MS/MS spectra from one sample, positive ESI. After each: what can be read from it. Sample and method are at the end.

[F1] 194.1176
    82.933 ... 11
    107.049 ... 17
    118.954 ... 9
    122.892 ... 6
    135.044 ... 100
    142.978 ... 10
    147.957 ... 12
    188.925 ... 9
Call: Composition C11H16NO2+; not identified further. Confidence 0.98. Observed at 0.9 min.
Fragment ions: m/z 107.049 C7H7O+ (loss of C4H9NO); m/z 135.044 C8H7O2+ (loss of C3H9N)

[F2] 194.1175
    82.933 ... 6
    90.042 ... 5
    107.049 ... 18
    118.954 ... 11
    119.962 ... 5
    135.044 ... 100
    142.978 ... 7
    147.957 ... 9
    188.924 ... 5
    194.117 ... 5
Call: Composition C11H16NO2+; not identified further. Confidence 0.99. Observed at 1.2 min.
Fragment ions: m/z 107.049 C7H7O+ (loss of C4H9NO); m/z 135.044 C8H7O2+ (loss of C3H9N); m/z 194.117 precursor

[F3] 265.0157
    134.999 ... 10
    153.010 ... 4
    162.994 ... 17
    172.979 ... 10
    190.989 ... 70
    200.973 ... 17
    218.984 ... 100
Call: Not annotated. Observed at 1.4 min.

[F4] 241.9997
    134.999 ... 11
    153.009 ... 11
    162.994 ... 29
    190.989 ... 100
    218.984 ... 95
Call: Not annotated. Observed at 1.5 min.

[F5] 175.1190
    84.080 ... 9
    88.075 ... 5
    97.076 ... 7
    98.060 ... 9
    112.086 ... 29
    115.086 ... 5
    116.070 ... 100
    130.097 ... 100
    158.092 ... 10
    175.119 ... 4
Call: C6H14N4O2, seen as [M+H]+; assigned to Arginine, NC(N)=NCCCC(N)C(=O)O. Class: Carboxylic acids and derivatives. Confidence 0.91. Observed at 1.5 min.
Fragment ions: m/z 84.080 C5H10N+ (loss of CH5N3O2); m/z 88.075 C4H10NO+ (loss of C2H5N3O); m/z 97.076 C5H9N2+ (loss of CH6N2O2); m/z 98.060 C5H8NO+ (loss of CH7N3O); m/z 112.086 C5H10N3+ (loss of CH5NO2); m/z 115.086 C5H11N2O+ (loss of CH4N2O); m/z 116.070 C5H10NO2+ (loss of CH5N3); m/z 130.097 C5H12N3O+ (loss of CH3NO); m/z 158.092 C6H12N3O2+ (loss of NH3); m/z 175.119 precursor
Candidates for C6H14N4O2 [M+H]+, with the chance of each: Arginine, NC(N)=NCCCC(N)C(=O)O, p=0.91; not listed, p=0.09

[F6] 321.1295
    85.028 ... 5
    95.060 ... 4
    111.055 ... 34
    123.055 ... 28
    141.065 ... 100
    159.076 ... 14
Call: Ion C12H21N2O8+, likely [M+H]+ of C12H20N2O8; structure open. Confidence 0.98. Observed at 1.5 min.
Fragment ions: m/z 85.028 C4H5O2+; m/z 111.055 C5H7N2O+; m/z 123.055 C6H7N2O+; m/z 141.065 C6H9N2O2+; m/z 159.076 C6H11N2O3+

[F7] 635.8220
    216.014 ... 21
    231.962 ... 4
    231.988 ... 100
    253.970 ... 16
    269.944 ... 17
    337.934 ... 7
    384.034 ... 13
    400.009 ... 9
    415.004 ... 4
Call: No annotation. Observed at 1.6 min.

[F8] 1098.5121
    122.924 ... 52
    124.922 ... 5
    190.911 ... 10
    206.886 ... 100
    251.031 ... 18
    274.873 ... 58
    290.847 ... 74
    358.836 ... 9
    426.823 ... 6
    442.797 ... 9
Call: No confident match or formula. Observed at 1.6 min.

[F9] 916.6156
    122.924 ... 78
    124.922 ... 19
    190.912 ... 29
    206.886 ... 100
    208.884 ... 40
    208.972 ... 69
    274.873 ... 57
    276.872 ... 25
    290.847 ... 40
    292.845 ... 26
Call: No confident match or formula. Observed at 1.6 min.

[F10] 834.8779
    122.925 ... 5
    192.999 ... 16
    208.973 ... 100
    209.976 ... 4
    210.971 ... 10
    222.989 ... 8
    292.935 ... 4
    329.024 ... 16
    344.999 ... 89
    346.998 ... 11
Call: No confident match or formula. Observed at 1.7 min.

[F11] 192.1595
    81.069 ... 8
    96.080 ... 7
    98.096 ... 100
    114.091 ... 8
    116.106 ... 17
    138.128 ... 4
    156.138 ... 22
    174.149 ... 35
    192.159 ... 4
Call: C9H21NO3, seen as [M+H]+. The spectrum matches Triisopropanolamine, C(C)(O)CN(CC(C)O)CC(C)O (MSI level 2). No standard was run, so an isomer is possible. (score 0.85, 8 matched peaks). Observed at 1.8 min.
Fragment ions: m/z 81.069 C6H9+; m/z 96.080 C6H10N+ (loss of C3H12O3); m/z 98.096 C6H12N+ (loss of C3H10O3); m/z 114.091 C6H12NO+ (loss of C3H10O2); m/z 116.106 C6H14NO+ (loss of C3H8O2); m/z 138.128 C9H16N+ (loss of 3 H2O); m/z 156.138 C9H18NO+ (loss of 2 H2O); m/z 174.149 C9H20NO2+ (loss of H2O); m/z 192.159 precursor

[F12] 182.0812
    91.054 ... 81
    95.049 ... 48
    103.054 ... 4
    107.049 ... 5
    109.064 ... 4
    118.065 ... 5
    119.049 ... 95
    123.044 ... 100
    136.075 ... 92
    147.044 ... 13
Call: C9H11NO3, seen as [M+H]+. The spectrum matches Tyrosine, NC(Cc1ccc(O)cc1)C(=O)O (MSI level 2). Belongs to Organic acids and derivatives > Carboxylic acids and derivatives. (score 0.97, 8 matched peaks). Observed at 1.9 min.
Fragment ions: m/z 91.054 C7H7+ benzyl/tropylium; m/z 95.049 C6H7O+ (loss of C3H5NO2); m/z 103.054 C8H7+ (loss of CH5NO3); m/z 118.065 C8H8N+ (loss of CH2O2 + H2O); m/z 119.049 C8H7O+ (loss of CH5NO2); m/z 123.044 C7H7O2+ (loss of C2H5NO); m/z 136.075 C8H10NO+ tyrosine immonium; m/z 147.044 C9H7O2+ (loss of H2O + NH3)

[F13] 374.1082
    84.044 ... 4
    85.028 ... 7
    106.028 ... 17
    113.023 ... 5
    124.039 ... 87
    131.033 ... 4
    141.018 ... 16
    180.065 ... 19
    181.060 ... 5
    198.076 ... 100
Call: Composition C15H20NO10+; not identified further. Class: Organooxygen compounds. Confidence 1.00. Observed at 1.9 min.
Fragment ions: m/z 85.028 C4H5O2+; m/z 106.028 C6H4NO+; m/z 113.023 C5H5O3+; m/z 124.039 C6H6NO2+; m/z 141.018 C6H5O4+; m/z 180.065 C9H10NO3+; m/z 198.076 C9H12NO4+

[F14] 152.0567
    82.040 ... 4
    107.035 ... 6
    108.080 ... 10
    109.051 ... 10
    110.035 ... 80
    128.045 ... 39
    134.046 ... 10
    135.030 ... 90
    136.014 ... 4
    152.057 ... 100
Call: Level 2: guanine | C5H5N5O | [M+H]+ | N=c1nc(O)c2nc[nH]c2[nH]1. Compound class: Organoheterocyclic compounds > Imidazopyrimidines. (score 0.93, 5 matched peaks). Observed at 1.9 min.
Fragment ions: m/z 109.051 C4H5N4+ (loss of HNCO); m/z 110.035 C4H4N3O+ (loss of CH2N2); m/z 134.046 C5H4N5+ (loss of H2O); m/z 135.030 C5H3N4O+ (loss of NH3); m/z 152.057 precursor

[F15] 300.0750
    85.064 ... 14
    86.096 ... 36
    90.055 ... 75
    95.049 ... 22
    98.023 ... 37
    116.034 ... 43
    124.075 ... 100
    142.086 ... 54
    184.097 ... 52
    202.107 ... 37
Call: Ion C9H18NO8S+, likely [M+H]+ of C9H17NO8S; structure open. Class: Carboxylic acids and derivatives. Confidence 0.99. Observed at 1.9 min.
Fragment ions: m/z 85.064 C5H9O+; m/z 86.096 C5H12N+; m/z 90.055 C3H8NO2+; m/z 95.049 C6H7O+; m/z 98.023 C4H4NO2+; m/z 116.034 C4H6NO3+; m/z 124.075 C7H10NO+; m/z 142.086 C7H12NO2+; m/z 202.107 C9H16NO4+ (loss of H2O4S)
Candidates for C9H17NO8S [M+H]+, with the chance of each: CC(C)(COS(=O)(=O)O)C(O)C(=O)NCCC(=O)O (in silico), p=0.14; CC(C)(CO)C(OS(=O)(=O)O)C(=O)NCCC(=O)O (in silico), p=0.04; CC(C)(CO)C(O)C(=O)NCCC(=O)OS(=O)(=O)O, p=0.03; not listed, p=0.79

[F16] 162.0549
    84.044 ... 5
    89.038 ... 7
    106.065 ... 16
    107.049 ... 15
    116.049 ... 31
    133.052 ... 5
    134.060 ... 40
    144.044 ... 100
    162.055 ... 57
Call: Ion C9H8NO2+, likely [M+H]+ of C9H7NO2; structure open. Class: Quinolines and derivatives. Confidence 0.95. Observed at 1.9 min.
Fragment ions: m/z 89.038 C7H5+ (loss of C2H3NO2); m/z 106.065 C7H8N+ (loss of C2O2); m/z 107.049 C7H7O+ (loss of C2HNO); m/z 116.049 C8H6N+ (loss of CH2O2); m/z 134.060 C8H8NO+ (loss of CO); m/z 144.044 C9H6NO+ (loss of H2O); m/z 162.055 precursor
Candidates for C9H7NO2 [M+H]+, with the chance of each: Quinoline-4,8-diol, Oc1ccnc2c(O)cccc12, p=0.06; quinoline-2,6-diol, Oc1ccc2nc(O)ccc2c1, p=0.05; 1,5-isoquinolinediol, O=c1[nH]ccc2c(O)cccc12, p=0.04; 4,6-Dihydroxyquinoline, O=c1cc[nH]c2ccc(O)cc12, p=0.04; not listed, p=0.81

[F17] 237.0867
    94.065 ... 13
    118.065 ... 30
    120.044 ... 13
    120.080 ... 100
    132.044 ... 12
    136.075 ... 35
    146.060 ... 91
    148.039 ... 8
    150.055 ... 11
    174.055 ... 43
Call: [M+H]+ of C11H12N2O4: Formylkynurenine, NC(CC(=O)c1ccccc1NC=O)C(=O)O, or an isomer much like it. Class: Organooxygen compounds. Confidence 0.94. Observed at 2.0 min.
Fragment ions: m/z 94.065 C6H8N+; m/z 118.065 C8H8N+; m/z 120.044 C7H6NO+; m/z 120.080 C8H10N+; m/z 132.044 C8H6NO+; m/z 136.075 C8H10NO+; m/z 146.060 C9H8NO+ (loss of C2H5NO3); m/z 148.039 C8H6NO2+ (loss of C3H7NO2); m/z 150.055 C8H8NO2+ (loss of C3H5NO2); m/z 174.055 C10H8NO2+ (loss of CH5NO2)
Candidates for C11H12N2O4 [M+H]+, with the chance of each: Formylkynurenine, NC(CC(=O)c1ccccc1NC=O)C(=O)O, p=0.47; not listed, p=0.53

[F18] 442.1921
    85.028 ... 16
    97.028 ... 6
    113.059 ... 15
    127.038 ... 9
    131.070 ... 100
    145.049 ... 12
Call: Ion C17H32NO12+, likely [M+NH4]+ of C17H28O12; structure open. Confidence 0.99. Observed at 2.0 min.
Fragment ions: m/z 85.028 C4H5O2+; m/z 97.028 C5H5O2+; m/z 113.059 C6H9O2+; m/z 127.038 C6H7O3+; m/z 131.070 C6H11O3+; m/z 145.049 C6H9O4+

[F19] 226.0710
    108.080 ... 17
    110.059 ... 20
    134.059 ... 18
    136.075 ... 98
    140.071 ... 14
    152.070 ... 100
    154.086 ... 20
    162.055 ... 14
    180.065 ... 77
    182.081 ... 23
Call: Composition C10H12NO5+; not identified further. Confidence 1.00. Observed at 2.1 min.
Fragment ions: m/z 108.080 C7H10N+; m/z 110.059 C6H8NO+; m/z 134.059 C8H8NO+ (loss of C2H4O4); m/z 136.075 C8H10NO+ (loss of C2H2O4); m/z 140.071 C7H10NO2+ (loss of C3H2O3); m/z 152.070 C8H10NO2+ (loss of C2H2O3); m/z 154.086 C8H12NO2+ (loss of C2O3); m/z 162.055 C9H8NO2+ (loss of CH2O2 + H2O); m/z 180.065 C9H10NO3+ (loss of CH2O2); m/z 182.081 C9H12NO3+ (loss of CO2)

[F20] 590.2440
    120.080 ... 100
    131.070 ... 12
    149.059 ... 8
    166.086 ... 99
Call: Composition C26H40NO14+; not identified further. Class: Carboxylic acids and derivatives. Confidence 0.99. Observed at 2.1 min.
Fragment ions: m/z 120.080 C8H10N+; m/z 131.070 C6H11O3+; m/z 149.059 C9H9O2+; m/z 166.086 C9H12NO2+

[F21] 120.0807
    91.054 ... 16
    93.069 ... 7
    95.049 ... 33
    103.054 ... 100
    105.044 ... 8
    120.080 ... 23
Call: Composition C8H10N+; not identified further. Confidence 1.00. Observed at 2.1 min.
Fragment ions: m/z 91.054 C7H7+ (loss of CH3N); m/z 93.069 C7H9+ (loss of HCN); m/z 103.054 C8H7+ (loss of NH3); m/z 120.080 precursor

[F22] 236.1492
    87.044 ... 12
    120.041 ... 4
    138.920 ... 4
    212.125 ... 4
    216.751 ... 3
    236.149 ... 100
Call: Not annotated. Observed at 2.5 min.

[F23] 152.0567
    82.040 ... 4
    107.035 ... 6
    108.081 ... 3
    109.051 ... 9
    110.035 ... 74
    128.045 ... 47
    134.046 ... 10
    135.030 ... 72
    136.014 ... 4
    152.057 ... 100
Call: Putatively guanine (C5H5N5O, [M+H]+): N=c1nc(O)c2nc[nH]c2[nH]1. Belongs to Organoheterocyclic compounds > Imidazopyrimidines. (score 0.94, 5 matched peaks). Observed at 2.7 min.
Fragment ions: m/z 109.051 C4H5N4+ (loss of HNCO); m/z 110.035 C4H4N3O+ (loss of CH2N2); m/z 134.046 C5H4N5+ (loss of H2O); m/z 135.030 C5H3N4O+ (loss of NH3); m/z 152.057 precursor

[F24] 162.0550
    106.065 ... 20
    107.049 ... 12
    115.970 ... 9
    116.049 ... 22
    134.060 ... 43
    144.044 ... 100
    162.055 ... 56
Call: Composition C9H8NO2+; not identified further. Class: Quinolines and derivatives. Confidence 1.00. Observed at 2.7 min.
Fragment ions: m/z 106.065 C7H8N+ (loss of C2O2); m/z 107.049 C7H7O+ (loss of C2HNO); m/z 116.049 C8H6N+ (loss of CH2O2); m/z 134.060 C8H8NO+ (loss of CO); m/z 144.044 C9H6NO+ (loss of H2O); m/z 162.055 precursor

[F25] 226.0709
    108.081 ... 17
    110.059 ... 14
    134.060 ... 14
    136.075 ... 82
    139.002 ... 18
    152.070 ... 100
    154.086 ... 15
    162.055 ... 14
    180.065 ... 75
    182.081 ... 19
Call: Ion C10H12NO5+, likely [M+H]+ of C10H11NO5; structure open. Confidence 0.90. Observed at 2.8 min.
Fragment ions: m/z 108.081 C7H10N+; m/z 110.059 C6H8NO+; m/z 134.060 C8H8NO+ (loss of C2H4O4); m/z 136.075 C8H10NO+ (loss of C2H2O4); m/z 152.070 C8H10NO2+ (loss of C2H2O3); m/z 154.086 C8H12NO2+ (loss of C2O3); m/z 162.055 C9H8NO2+ (loss of CH2O2 + H2O); m/z 180.065 C9H10NO3+ (loss of CH2O2); m/z 182.081 C9H12NO3+ (loss of CO2)

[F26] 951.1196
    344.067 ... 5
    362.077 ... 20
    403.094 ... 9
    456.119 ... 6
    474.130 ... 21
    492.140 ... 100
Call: Unknown. Observed at 2.9 min.

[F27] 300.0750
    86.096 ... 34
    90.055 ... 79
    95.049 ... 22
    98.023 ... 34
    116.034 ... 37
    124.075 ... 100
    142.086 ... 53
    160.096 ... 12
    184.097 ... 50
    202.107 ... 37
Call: Ion C9H18NO8S+, likely [M+H]+ of C9H17NO8S; structure open. Class: Carboxylic acids and derivatives. Confidence 0.99. Observed at 3.0 min.
Fragment ions: m/z 86.096 C5H12N+; m/z 90.055 C3H8NO2+; m/z 95.049 C6H7O+; m/z 98.023 C4H4NO2+; m/z 116.034 C4H6NO3+; m/z 124.075 C7H10NO+; m/z 142.086 C7H12NO2+; m/z 160.096 C7H14NO3+; m/z 202.107 C9H16NO4+ (loss of H2O4S)
Candidates for C9H17NO8S [M+H]+, with the chance of each: CC(C)(COS(=O)(=O)O)C(O)C(=O)NCCC(=O)O (in silico), p=0.14; CC(C)(CO)C(OS(=O)(=O)O)C(=O)NCCC(=O)O (in silico), p=0.04; CC(C)(CO)C(O)C(=O)NCCC(=O)OS(=O)(=O)O, p=0.03; not listed, p=0.79

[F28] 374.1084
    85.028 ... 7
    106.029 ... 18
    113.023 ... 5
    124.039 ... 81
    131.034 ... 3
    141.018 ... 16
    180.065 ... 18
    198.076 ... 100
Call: Composition C15H20NO10+; not identified further. Class: Organooxygen compounds. Confidence 1.00. Observed at 3.0 min.
Fragment ions: m/z 85.028 C4H5O2+; m/z 106.029 C6H4NO+; m/z 113.023 C5H5O3+; m/z 124.039 C6H6NO2+; m/z 141.018 C6H5O4+; m/z 180.065 C9H10NO3+; m/z 198.076 C9H12NO4+

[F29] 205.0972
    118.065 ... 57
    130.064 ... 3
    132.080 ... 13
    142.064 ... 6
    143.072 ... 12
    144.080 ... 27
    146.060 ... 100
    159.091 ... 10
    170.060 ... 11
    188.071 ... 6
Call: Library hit: Tryptophan; C11H12N2O2; [M+H]+; c12ccccc1[nH]cc2CC(N)C(=O)O. Class: Organoheterocyclic compounds / Indoles and derivatives. Observed at 3.2 min.
Fragment ions: m/z 118.065 C8H8N+ (loss of C3H5NO2); m/z 130.064 C9H8N+ indolylmethyl (quinolinium); m/z 132.080 C9H10N+ (loss of C2H3NO2); m/z 142.064 C10H8N+ (loss of CH5NO2); m/z 143.072 C10H9N+•; m/z 144.080 C10H10N+ (loss of CH3NO2); m/z 146.060 C9H8NO+ (loss of C2H5NO); m/z 159.091 C10H11N2+ tryptophan immonium; m/z 170.060 C11H8NO+ (loss of H2O + NH3); m/z 188.071 C11H10NO2+ (loss of NH3)

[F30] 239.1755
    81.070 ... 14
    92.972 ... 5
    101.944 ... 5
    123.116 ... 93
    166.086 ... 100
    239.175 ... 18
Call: Ion C13H23N2O2+, likely [M+H]+ of C13H22N2O2; structure open. Confidence 0.97. Observed at 3.4 min.
Fragment ions: m/z 81.070 C6H9+; m/z 123.116 C9H15+; m/z 166.086 C9H12NO2+ (loss of C4H11N); m/z 239.175 precursor
Candidates for C13H22N2O2 [M+H]+, with the chance of each: 1-(2,2,6,6-tetramethylpiperidin-4-yl)pyrrolidine-2,5-dione, CC1(C)CC(N2C(=O)CCC2=O)CC(C)(C)N1, p=0.49; 1-(2,2,6,6-tetramethylpiperidin-4-yl)pyrrolidine-2,4-dione, CC1(C)CC(N2CC(=O)CC2=O)CC(C)(C)N1, p=0.12; 3-(2,2,6,6-tetramethylpiperidin-4-yl)pyrrolidine-2,5-dione, CC1(C)CC(C2CC(=O)NC2=O)CC(C)(C)N1, p=0.04; not listed, p=0.35

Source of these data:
Organism: Sorghum bicolor
Instrument: Orbitrap Fusion
Preparation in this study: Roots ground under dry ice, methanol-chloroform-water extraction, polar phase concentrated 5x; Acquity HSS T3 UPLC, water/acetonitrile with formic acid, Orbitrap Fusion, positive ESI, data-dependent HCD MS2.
Study design: Sorghum root metabolomics in response to colonization by arbuscular mycorrhizal fungi. Two sorghum accessions were inoculated with different mycorrhizal species or a mixture, and compared with non-inoculated roots.
Sample metadata: method: HSS T3 reversed-phase LC, positive ESI, Orbitrap Fusion; strain: accession PI56; material: root
Data set: Sorghum Root Metabolomics
MassIVE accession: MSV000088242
